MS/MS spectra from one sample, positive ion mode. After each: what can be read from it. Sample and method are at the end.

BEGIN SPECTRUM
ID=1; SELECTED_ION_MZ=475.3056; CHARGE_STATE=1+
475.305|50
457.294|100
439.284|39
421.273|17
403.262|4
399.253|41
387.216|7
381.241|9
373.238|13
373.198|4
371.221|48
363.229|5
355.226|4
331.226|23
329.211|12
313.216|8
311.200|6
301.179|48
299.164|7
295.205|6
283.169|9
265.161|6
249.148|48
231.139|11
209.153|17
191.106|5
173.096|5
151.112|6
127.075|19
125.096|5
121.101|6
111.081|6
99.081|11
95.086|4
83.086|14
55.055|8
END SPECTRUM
Ion formula C28H43O6+; adduct and structure open. Likely class: Steroids and steroid derivatives. RT 4.2 min.
Annotated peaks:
- 475.305 = C28H43O6+ (precursor)
- 457.294 = C28H41O5+ loss of H2O
- 439.284 = C28H39O4+ loss of 2 H2O
- 421.273 = C28H37O3+ loss of 3 H2O
- 403.262 = C28H35O2+ loss of H8O4
- 399.253 = C25H35O4+ loss of C3H8O2
- 387.216 = C23H31O5+ loss of C5H12O
- 381.241 = C25H33O3+ loss of C3H10O3
- 373.238 = C23H33O4+
- 371.221 = C23H31O4+
- 355.226 = C23H31O3+
- 331.226 = C21H31O3+
- 329.211 = C21H29O3+
- 313.216 = C21H29O2+
- 311.200 = C21H27O2+
- 301.179 = C19H25O3+
- 299.164 = C19H23O3+
- 295.205 = C21H27O+
- 283.169 = C19H23O2+
- 249.148 = C15H21O3+
- 231.139 = C15H19O2+
- 209.153 = C13H21O2+
- 191.106 = C12H15O2+
- 173.096 = C12H13O+
- 151.112 = C10H15O+
- 127.075 = C7H11O2+
- 125.096 = C8H13O+
- 121.101 = C9H13+
- 111.081 = C7H11O+
- 99.081 = C6H11O+
- 95.086 = C7H11+
- 83.086 = C6H11+
- 55.055 = C4H7+

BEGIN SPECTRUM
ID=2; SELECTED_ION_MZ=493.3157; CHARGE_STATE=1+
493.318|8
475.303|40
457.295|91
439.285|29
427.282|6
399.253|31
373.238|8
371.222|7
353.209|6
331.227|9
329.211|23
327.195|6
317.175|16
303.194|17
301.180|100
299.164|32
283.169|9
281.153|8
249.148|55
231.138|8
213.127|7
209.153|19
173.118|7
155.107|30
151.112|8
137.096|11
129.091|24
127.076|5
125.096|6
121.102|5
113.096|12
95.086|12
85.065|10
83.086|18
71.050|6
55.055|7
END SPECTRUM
Ion formula C28H45O7+; adduct and structure open. Likely class: Steroids and steroid derivatives. RT 4.2 min.
Annotated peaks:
- 493.318 = C28H45O7+ (precursor)
- 457.295 = C28H41O5+ loss of 2 H2O
- 439.285 = C28H39O4+ loss of 3 H2O
- 399.253 = C25H35O4+ loss of C3H10O3
- 373.238 = C23H33O4+
- 331.227 = C21H31O3+
- 329.211 = C21H29O3+
- 317.175 = C19H25O4+
- 303.194 = C19H27O3+
- 301.180 = C19H25O3+
- 249.148 = C15H21O3+
- 231.138 = C15H19O2+
- 213.127 = C15H17O+
- 209.153 = C13H21O2+
- 173.118 = C9H17O3+
- 155.107 = C9H15O2+
- 151.112 = C10H15O+
- 137.096 = C9H13O+
- 129.091 = C7H13O2+
- 127.076 = C7H11O2+
- 125.096 = C8H13O+
- 121.102 = C9H13+
- 113.096 = C7H13O+
- 95.086 = C7H11+
- 85.065 = C5H9O+
- 83.086 = C6H11+
- 71.050 = C4H7O+
- 55.055 = C4H7+

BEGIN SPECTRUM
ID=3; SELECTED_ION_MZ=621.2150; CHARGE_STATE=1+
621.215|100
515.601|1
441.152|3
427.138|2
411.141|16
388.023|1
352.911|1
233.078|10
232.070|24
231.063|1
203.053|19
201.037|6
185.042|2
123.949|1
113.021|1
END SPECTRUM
Likely formula C28H38O14 ([M+Na]+, ion C28H38NaO14+). RT 4.2 min.
Structure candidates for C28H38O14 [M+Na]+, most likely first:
- COc1cc(C(OC2OC(CO)C(O)C(O)C2O)C(CO)Oc2c(OC)cc(C=CCO)cc2OC)cc(OC)c1O 0.49
- COc1cc(C(O)C(COC2OC(CO)C(O)C(O)C2O)Oc2c(OC)cc(CC=CO)cc2OC)cc(OC)c1O 0.10
- COc1cc(C(O)C(COC2C(O)OC(CO)C(O)C2O)Oc2c(OC)cc(C=CCO)cc2OC)cc(OC)c1O 0.04
- something else 0.37
Annotated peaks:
- 621.215 = C28H38NaO14+ (precursor)
- 441.152 = C22H26NaO8+
- 427.138 = C21H24NaO8+
- 411.141 = C21H24NaO7+
- 233.078 = C11H14NaO4+
- 232.070 = C11H13NaO4+•
- 231.063 = C11H12NaO4+
- 203.053 = C6H12NaO6+
- 201.037 = C6H10NaO6+
- 185.042 = C6H10NaO5+
- 113.021 = C3H6NaO3+

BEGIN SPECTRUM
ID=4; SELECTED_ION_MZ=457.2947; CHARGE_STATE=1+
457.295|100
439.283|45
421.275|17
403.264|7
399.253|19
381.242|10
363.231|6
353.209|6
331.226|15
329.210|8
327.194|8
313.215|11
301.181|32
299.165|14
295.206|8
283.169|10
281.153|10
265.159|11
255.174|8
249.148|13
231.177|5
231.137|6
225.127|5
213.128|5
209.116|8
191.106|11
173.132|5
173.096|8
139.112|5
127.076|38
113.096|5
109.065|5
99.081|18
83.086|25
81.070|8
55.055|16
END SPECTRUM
Ion formula C28H41O5+; adduct and structure open. Likely class: Steroids and steroid derivatives. RT 4.2 min.
Annotated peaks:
- 457.295 = C28H41O5+ (precursor)
- 439.283 = C28H39O4+ loss of H2O
- 421.275 = C28H37O3+ loss of 2 H2O
- 403.264 = C28H35O2+ loss of 3 H2O
- 399.253 = C25H35O4+ loss of C3H6O
- 381.242 = C25H33O3+ loss of C3H8O2
- 363.231 = C25H31O2+ loss of C3H10O3
- 331.226 = C21H31O3+
- 313.215 = C21H29O2+
- 301.181 = C19H25O3+
- 299.165 = C19H23O3+
- 295.206 = C21H27O+
- 283.169 = C19H23O2+
- 281.153 = C19H21O2+
- 265.159 = C19H21O+
- 255.174 = C18H23O+
- 249.148 = C15H21O3+
- 225.127 = C16H17O+
- 213.128 = C15H17O+
- 191.106 = C12H15O2+
- 173.132 = C13H17+
- 173.096 = C12H13O+
- 139.112 = C9H15O+
- 127.076 = C7H11O2+
- 113.096 = C7H13O+
- 109.065 = C7H9O+
- 99.081 = C6H11O+
- 83.086 = C6H11+
- 81.070 = C6H9+
- 55.055 = C4H7+

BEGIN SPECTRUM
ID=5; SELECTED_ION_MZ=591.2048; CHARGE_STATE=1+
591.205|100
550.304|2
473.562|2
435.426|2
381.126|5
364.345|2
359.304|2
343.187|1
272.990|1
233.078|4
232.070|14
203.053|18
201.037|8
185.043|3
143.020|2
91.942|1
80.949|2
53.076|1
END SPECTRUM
Likely formula C27H36O13 ([M+Na]+, ion C27H36NaO13+). RT 4.2 min.
Structure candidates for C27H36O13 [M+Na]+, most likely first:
- Guaiacylglycerol beta-sinapyl ether 7-O-glucoside, COc1cc(C(OC2OC(CO)C(O)C(O)C2O)C(CO)Oc2c(OC)cc(C=CCO)cc2OC)ccc1O 0.46
- COc1cc(C=CCO)ccc1OC(CO)C(OC1OC(CO)C(O)C(O)C1O)c1cc(OC)c(O)c(OC)c1 0.13
- Citrusin B, COc1cc(C(O)C(CO)Oc2c(OC)cc(C=CCO)cc2OC)ccc1OC1OC(CO)C(O)C(O)C1O 0.06
- something else 0.35
Annotated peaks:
- 591.205 = C27H36NaO13+ (precursor)
- 343.187 = C19H28NaO4+
- 233.078 = C11H14NaO4+
- 232.070 = C11H13NaO4+•
- 203.053 = C6H12NaO6+
- 201.037 = C6H10NaO6+
- 185.043 = C6H10NaO5+

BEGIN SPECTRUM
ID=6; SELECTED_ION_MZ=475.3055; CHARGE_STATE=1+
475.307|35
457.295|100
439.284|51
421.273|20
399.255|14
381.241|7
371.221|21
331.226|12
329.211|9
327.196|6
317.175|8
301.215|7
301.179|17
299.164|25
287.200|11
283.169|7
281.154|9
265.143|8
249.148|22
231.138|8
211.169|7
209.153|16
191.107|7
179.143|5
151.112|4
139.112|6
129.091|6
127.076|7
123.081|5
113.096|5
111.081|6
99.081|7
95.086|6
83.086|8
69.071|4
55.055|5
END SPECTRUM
Ion formula C28H43O6+; adduct and structure open. Likely class: Steroids and steroid derivatives. RT 4.2 min.
Annotated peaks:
- 475.307 = C28H43O6+ (precursor)
- 457.295 = C28H41O5+ loss of H2O
- 439.284 = C28H39O4+ loss of 2 H2O
- 421.273 = C28H37O3+ loss of 3 H2O
- 399.255 = C25H35O4+ loss of C3H8O2
- 381.241 = C25H33O3+ loss of C3H10O3
- 371.221 = C23H31O4+
- 331.226 = C21H31O3+
- 329.211 = C21H29O3+
- 327.196 = C21H27O3+
- 317.175 = C19H25O4+
- 301.215 = C20H29O2+
- 301.179 = C19H25O3+
- 299.164 = C19H23O3+
- 287.200 = C19H27O2+
- 283.169 = C19H23O2+
- 265.143 = C15H21O4+
- 249.148 = C15H21O3+
- 231.138 = C15H19O2+
- 211.169 = C13H23O2+
- 209.153 = C13H21O2+
- 191.107 = C12H15O2+
- 179.143 = C12H19O+
- 151.112 = C10H15O+
- 139.112 = C9H15O+
- 129.091 = C7H13O2+
- 127.076 = C7H11O2+
- 123.081 = C8H11O+
- 113.096 = C7H13O+
- 111.081 = C7H11O+
- 99.081 = C6H11O+
- 95.086 = C7H11+
- 83.086 = C6H11+
- 69.071 = C5H9+
- 55.055 = C4H7+

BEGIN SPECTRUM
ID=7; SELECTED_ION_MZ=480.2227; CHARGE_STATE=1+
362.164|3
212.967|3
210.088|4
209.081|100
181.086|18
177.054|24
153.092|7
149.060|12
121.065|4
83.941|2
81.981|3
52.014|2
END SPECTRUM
Likely formula C24H30O9 ([M+NH4]+, ion C24H34NO9+). RT 4.2 min.
Annotated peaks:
- 209.081 = C11H13O4+
- 181.086 = C10H13O3+
- 177.054 = C10H9O3+
- 153.092 = C9H13O2+
- 149.060 = C9H9O2+

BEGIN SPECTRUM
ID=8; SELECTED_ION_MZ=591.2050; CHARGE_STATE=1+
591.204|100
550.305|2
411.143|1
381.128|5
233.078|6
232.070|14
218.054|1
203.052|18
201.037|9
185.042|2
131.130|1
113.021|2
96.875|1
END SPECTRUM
Level 3: related to the [M+Na]+ ion of a known compound, COc1ccc(C(OC2OC(CO)C(O)C(O)C2O)C(CO)Oc2ccc(C=CCO)cc2OC)cc1O, with +CH2O (+30.0106 Da). 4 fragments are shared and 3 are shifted. So [M+Na]+ of C27H36O13. The scaffold is a hypothesis. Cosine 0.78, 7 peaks. RT 4.2 min.
Annotated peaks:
- 591.204 = C27H36NaO13+ (precursor)
- 411.143 = C21H24NaO7+
- 232.070 = C11H13NaO4+•
- 203.052 = C6H12NaO6+
- 201.037 = C6H10NaO6+
- 185.042 = C6H10NaO5+
- 113.021 = C3H6NaO3+

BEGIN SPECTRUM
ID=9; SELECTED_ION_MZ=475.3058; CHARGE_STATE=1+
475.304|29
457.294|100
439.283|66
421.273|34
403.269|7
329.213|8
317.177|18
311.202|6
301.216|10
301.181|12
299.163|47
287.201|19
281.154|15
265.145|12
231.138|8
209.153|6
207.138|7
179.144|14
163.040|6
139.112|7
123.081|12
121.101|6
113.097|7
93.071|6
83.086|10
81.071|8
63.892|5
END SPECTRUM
Ion formula C28H43O6+; adduct and structure open. Likely class: Steroids and steroid derivatives. RT 4.3 min.
Annotated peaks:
- 475.304 = C28H43O6+ (precursor)
- 457.294 = C28H41O5+ loss of H2O
- 439.283 = C28H39O4+ loss of 2 H2O
- 421.273 = C28H37O3+ loss of 3 H2O
- 329.213 = C21H29O3+
- 311.202 = C21H27O2+
- 301.216 = C20H29O2+
- 301.181 = C19H25O3+
- 299.163 = C19H23O3+
- 287.201 = C19H27O2+
- 231.138 = C15H19O2+
- 209.153 = C13H21O2+
- 207.138 = C13H19O2+
- 179.144 = C12H19O+
- 139.112 = C9H15O+
- 123.081 = C8H11O+
- 121.101 = C9H13+
- 113.097 = C7H13O+
- 93.071 = C7H9+
- 83.086 = C6H11+
- 81.071 = C6H9+

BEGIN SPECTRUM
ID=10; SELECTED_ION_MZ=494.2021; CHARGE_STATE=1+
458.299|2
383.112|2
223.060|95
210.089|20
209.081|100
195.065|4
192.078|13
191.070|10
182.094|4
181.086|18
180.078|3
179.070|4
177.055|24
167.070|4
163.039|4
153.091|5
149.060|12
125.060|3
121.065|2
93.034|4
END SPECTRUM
Likely formula C24H28O10 ([M+NH4]+, ion C24H32NO10+). RT 4.3 min.
Structure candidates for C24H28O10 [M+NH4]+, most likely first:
- COc1cc(C(=O)C(COC(C)=O)Oc2c(OC)cc(C)cc2OC)cc(OC)c1OC(C)=O 0.08
- COc1cc(C(OC(C)=O)C(C)Oc2c(OC)cc(C=CC(=O)O)cc2OC)cc(OC)c1O (in silico) 0.04
- something else 0.88
Annotated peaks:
- 223.060 = C11H11O5+
- 210.089 = C11H14O4+•
- 209.081 = C11H13O4+
- 195.065 = C10H11O4+
- 192.078 = C11H12O3+•
- 191.070 = C11H11O3+
- 181.086 = C10H13O3+
- 177.055 = C10H9O3+
- 167.070 = C9H11O3+
- 153.091 = C9H13O2+
- 149.060 = C9H9O2+
- 93.034 = C6H5O+

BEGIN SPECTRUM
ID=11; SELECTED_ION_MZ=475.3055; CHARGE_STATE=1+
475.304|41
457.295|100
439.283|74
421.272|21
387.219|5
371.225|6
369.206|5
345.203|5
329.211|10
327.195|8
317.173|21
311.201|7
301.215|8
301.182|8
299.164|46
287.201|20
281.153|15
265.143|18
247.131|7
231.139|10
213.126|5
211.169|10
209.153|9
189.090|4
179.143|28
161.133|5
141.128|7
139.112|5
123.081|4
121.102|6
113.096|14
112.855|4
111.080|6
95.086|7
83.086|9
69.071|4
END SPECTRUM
Ion formula C28H43O6+; adduct and structure open. Likely class: Steroids and steroid derivatives. RT 4.3 min.
Annotated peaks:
- 475.304 = C28H43O6+ (precursor)
- 457.295 = C28H41O5+ loss of H2O
- 439.283 = C28H39O4+ loss of 2 H2O
- 387.219 = C23H31O5+ loss of C5H12O
- 329.211 = C21H29O3+
- 327.195 = C21H27O3+
- 311.201 = C21H27O2+
- 299.164 = C19H23O3+
- 287.201 = C19H27O2+
- 265.143 = C15H21O4+
- 231.139 = C15H19O2+
- 211.169 = C13H23O2+
- 209.153 = C13H21O2+
- 189.090 = C12H13O2+
- 179.143 = C12H19O+
- 161.133 = C12H17+
- 141.128 = C9H17O+
- 139.112 = C9H15O+
- 123.081 = C8H11O+
- 121.102 = C9H13+
- 113.096 = C7H13O+
- 111.080 = C7H11O+
- 95.086 = C7H11+
- 83.086 = C6H11+
- 69.071 = C5H9+

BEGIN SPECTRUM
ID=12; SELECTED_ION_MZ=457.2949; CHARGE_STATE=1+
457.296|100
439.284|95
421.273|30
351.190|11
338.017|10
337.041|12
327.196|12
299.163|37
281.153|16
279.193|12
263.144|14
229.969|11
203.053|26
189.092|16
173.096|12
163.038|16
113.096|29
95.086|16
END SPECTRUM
Ion formula C28H41O5+; adduct and structure open. RT 4.3 min.
Annotated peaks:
- 457.296 = C28H41O5+ (precursor)
- 439.284 = C28H39O4+ loss of H2O
- 421.273 = C28H37O3+ loss of 2 H2O
- 327.196 = C21H27O3+
- 299.163 = C19H23O3+
- 281.153 = C19H21O2+
- 189.092 = C12H13O2+
- 173.096 = C12H13O+
- 163.038 = C9H7O3+
- 113.096 = C7H13O+
- 95.086 = C7H11+

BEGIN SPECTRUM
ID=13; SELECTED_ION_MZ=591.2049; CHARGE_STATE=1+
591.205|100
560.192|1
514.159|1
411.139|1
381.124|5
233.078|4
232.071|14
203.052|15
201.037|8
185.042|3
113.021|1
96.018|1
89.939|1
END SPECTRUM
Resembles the [M+Na]+ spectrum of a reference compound (COc1ccc(C(OC2OC(CO)C(O)C(O)C2O)C(CO)Oc2ccc(C=CCO)cc2OC)cc1O, m/z 561.1942); the precursor differs by +CH2O. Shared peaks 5, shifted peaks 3. Formula C27H36O13, [M+Na]+. Treat the relationship as a lead only. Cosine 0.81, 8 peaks. RT 4.3 min.
Annotated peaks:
- 591.205 = C27H36NaO13+ (precursor)
- 232.071 = C11H13NaO4+•
- 203.052 = C6H12NaO6+
- 201.037 = C6H10NaO6+
- 185.042 = C6H10NaO5+
- 113.021 = C3H6NaO3+

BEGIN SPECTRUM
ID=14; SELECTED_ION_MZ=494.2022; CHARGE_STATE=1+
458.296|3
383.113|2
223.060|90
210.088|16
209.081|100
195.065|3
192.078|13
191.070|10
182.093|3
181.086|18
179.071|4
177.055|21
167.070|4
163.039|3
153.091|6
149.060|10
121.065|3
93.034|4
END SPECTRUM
Likely formula C24H28O10 ([M+NH4]+, ion C24H32NO10+). RT 4.3 min.
Structure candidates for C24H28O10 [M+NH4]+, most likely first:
- COc1cc(C(=O)C(COC(C)=O)Oc2c(OC)cc(C)cc2OC)cc(OC)c1OC(C)=O 0.08
- COc1cc(C(OC(C)=O)C(C)Oc2c(OC)cc(C=CC(=O)O)cc2OC)cc(OC)c1O (in silico) 0.04
- something else 0.88
Annotated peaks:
- 223.060 = C11H11O5+
- 210.088 = C11H14O4+•
- 209.081 = C11H13O4+
- 192.078 = C11H12O3+•
- 191.070 = C11H11O3+
- 181.086 = C10H13O3+
- 177.055 = C10H9O3+
- 153.091 = C9H13O2+
- 149.060 = C9H9O2+

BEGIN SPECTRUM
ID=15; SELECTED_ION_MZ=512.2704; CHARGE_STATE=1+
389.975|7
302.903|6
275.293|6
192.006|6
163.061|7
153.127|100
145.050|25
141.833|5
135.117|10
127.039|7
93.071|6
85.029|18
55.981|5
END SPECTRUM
Likely formula C22H38O12 ([M+NH4]+, ion C22H42NO12+). RT 4.3 min.
Annotated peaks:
- 163.061 = C6H11O5+
- 153.127 = C10H17O+
- 145.050 = C6H9O4+
- 135.117 = C10H15+
- 127.039 = C6H7O3+
- 93.071 = C7H9+
- 85.029 = C4H5O2+

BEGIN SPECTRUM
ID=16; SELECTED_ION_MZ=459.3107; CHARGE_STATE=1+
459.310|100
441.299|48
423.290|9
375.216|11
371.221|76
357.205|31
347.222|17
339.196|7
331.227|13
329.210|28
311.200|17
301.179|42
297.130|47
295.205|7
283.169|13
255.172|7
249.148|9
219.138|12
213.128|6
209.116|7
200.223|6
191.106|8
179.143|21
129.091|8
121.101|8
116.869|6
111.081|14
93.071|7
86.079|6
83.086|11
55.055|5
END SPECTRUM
Ion formula C28H43O5+; adduct and structure open. Likely class: Steroids and steroid derivatives. RT 4.4 min.
Structure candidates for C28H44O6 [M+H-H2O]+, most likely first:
- CC(C)C(C)C1OC1C(C)(O)C1CCC2(O)C3=CC(=O)C4CC(O)C(O)CC4(C)C3CCC12C 0.07
- C=C(CC(O)C(C)(O)C1CCC2(O)C3=CC(=O)C4CC(O)C(O)CC4(C)C3CCC12C)C(C)C 0.05
- something else 0.88
Annotated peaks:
- 459.310 = C28H43O5+ (precursor)
- 441.299 = C28H41O4+ loss of H2O
- 423.290 = C28H39O3+ loss of 2 H2O
- 375.216 = C22H31O5+ loss of C6H12
- 371.221 = C23H31O4+ loss of C5H12O
- 357.205 = C22H29O4+
- 347.222 = C21H31O4+
- 331.227 = C21H31O3+
- 329.210 = C21H29O3+
- 311.200 = C21H27O2+
- 301.179 = C19H25O3+
- 295.205 = C21H27O+
- 283.169 = C19H23O2+
- 249.148 = C15H21O3+
- 219.138 = C14H19O2+
- 213.128 = C15H17O+
- 191.106 = C12H15O2+
- 179.143 = C12H19O+
- 129.091 = C7H13O2+
- 121.101 = C9H13+
- 111.081 = C7H11O+
- 93.071 = C7H9+
- 83.086 = C6H11+
- 55.055 = C4H7+

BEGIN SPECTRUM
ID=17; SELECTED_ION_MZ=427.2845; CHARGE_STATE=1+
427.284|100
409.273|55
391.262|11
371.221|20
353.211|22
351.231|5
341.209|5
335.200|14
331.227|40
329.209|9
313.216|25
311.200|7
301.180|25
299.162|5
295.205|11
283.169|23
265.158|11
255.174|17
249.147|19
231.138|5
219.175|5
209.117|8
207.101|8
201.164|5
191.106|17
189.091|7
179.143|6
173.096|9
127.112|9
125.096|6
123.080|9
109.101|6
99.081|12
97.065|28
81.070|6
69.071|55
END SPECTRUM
Ion formula C27H39O4+; adduct and structure open. Likely class: Steroids and steroid derivatives. Possibly formed in the source. RT 4.4 min.
Annotated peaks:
- 427.284 = C27H39O4+ (precursor)
- 409.273 = C27H37O3+ loss of H2O
- 391.262 = C27H35O2+ loss of 2 H2O
- 371.221 = C23H31O4+ loss of C4H8
- 353.211 = C23H29O3+ loss of C4H10O
- 351.231 = C24H31O2+ loss of C3H8O2
- 331.227 = C21H31O3+ loss of C6H8O
- 313.216 = C21H29O2+
- 311.200 = C21H27O2+
- 301.180 = C19H25O3+
- 295.205 = C21H27O+
- 283.169 = C19H23O2+
- 265.158 = C19H21O+
- 255.174 = C18H23O+
- 231.138 = C15H19O2+
- 219.175 = C15H23O+
- 209.117 = C12H17O3+
- 201.164 = C15H21+
- 191.106 = C12H15O2+
- 189.091 = C12H13O2+
- 179.143 = C12H19O+
- 173.096 = C12H13O+
- 127.112 = C8H15O+
- 125.096 = C8H13O+
- 123.080 = C8H11O+
- 109.101 = C8H13+
- 99.081 = C6H11O+
- 97.065 = C6H9O+
- 81.070 = C6H9+
- 69.071 = C5H9+

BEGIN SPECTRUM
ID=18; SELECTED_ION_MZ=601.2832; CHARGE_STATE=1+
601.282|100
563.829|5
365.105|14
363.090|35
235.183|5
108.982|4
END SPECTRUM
Ion formula C27H46NaO13+; adduct and structure open. RT 4.4 min.
Annotated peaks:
- 601.282 = C27H46NaO13+ (precursor)
- 365.105 = C12H22NaO11+
- 363.090 = C12H20NaO11+

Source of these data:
Sample origin: Siderasis fuscata
MS platform: Orbitrap Fusion
Sample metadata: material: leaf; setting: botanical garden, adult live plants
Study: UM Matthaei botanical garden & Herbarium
